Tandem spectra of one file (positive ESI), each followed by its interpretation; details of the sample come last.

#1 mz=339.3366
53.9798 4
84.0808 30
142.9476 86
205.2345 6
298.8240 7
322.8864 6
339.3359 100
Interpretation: No annotation.

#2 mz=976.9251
563.4984 25
577.5172 96 C37H69O4+
591.5301 36 C38H71O4+
663.6169 21
675.6201 25
677.6399 100 C44H85O4+
689.6414 28 C45H85O4+
691.6519 21
703.6588 97 C46H87O4+
748.3660 18
Interpretation: The ion is C62H122NO6+. Likely class: Glycerolipids. Confidence 1.00.

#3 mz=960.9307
83.0855 46 C6H11+
97.1011 29 C7H13+
106.0057 25
110.9560 25
111.1164 36 C8H15+
141.9760 24
187.2229 26
204.7664 25
591.5323 57 C38H71O4+
661.6495 50 C44H85O3+
673.6455 100 C45H85O3+
687.6571 59
Interpretation: Likely formula C62H118O5 ([M+NH4]+, ion C62H122NO5+). Likely class: Glycerolipids. Confidence 1.00.

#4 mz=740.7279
58.9695 15
185.1671 17
233.1901 14 C16H25O+
234.1210 16
369.3502 100 C27H45+
519.9248 17
Interpretation: Fragments are those of a cholesteryl ester. Mass fits CE 23:0, C50H90O2, as [M+NH4]+.

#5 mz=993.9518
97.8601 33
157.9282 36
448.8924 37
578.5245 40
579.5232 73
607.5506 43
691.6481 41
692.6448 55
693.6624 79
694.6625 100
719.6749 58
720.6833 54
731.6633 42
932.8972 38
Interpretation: Not annotated.

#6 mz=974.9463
69.0697 13 C5H9+
71.0854 22 C5H11+
83.0850 19 C6H11+
85.1008 24 C6H13+
95.0851 10 C7H11+
97.1009 22 C7H13+
109.1007 8 C8H13+
111.1165 12 C8H15+
563.5383 12 C37H71O3+
577.5164 10 C37H69O4+
605.5462 11 C39H73O4+
647.6332 16 C43H83O3+
675.6616 100 C45H87O3+
701.6778 71 C47H89O3+
Interpretation: Best ion formula, uncertain: C63H124NO5+.

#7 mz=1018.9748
81.0698 7 C6H9+
95.0852 9 C7H11+
97.1012 5 C7H13+
109.1011 8 C8H13+
123.1166 5 C9H15+
265.2517 7 C18H33O+
273.1984 5
577.5161 33 C37H69O4+
605.5482 100 C39H73O4+
633.5821 12 C41H77O4+
691.6564 18 C45H87O4+
717.6732 86 C47H89O4+
719.6885 96 C47H91O4+
745.7040 44 C49H93O4+
Interpretation: [M+NH4]+ of TG 62:1, C65H124O6 (rule-based lipid annotation).

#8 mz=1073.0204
111.1159 12 C8H15+
113.9262 8
135.1155 10 C10H15+
265.2530 10 C18H33O+
577.5159 89
590.4785 10
605.5454 39
661.6072 16
689.6424 23 C45H85O4+
745.7004 19
771.7180 25 C51H95O4+
773.7336 100 C51H97O4+
799.7477 61 C53H99O4+
844.0220 10
Interpretation: Best ion formula, uncertain: C69H134NO6+.

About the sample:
Organism or sample type: Homo sapiens
Mass spectrometer: Thermo Q Exactive Orbitrap
Material: prostate cancer cells
Genotype: THEM6 overexpression
Strain: CWR22res
Extract: butanol-methanol 1:1
Sample metadata: chromatography: Reversed phase; Acquity CSH C18 (100 x 2.1mm, 1.7um); condition: CWR22res_T6_OE
Title: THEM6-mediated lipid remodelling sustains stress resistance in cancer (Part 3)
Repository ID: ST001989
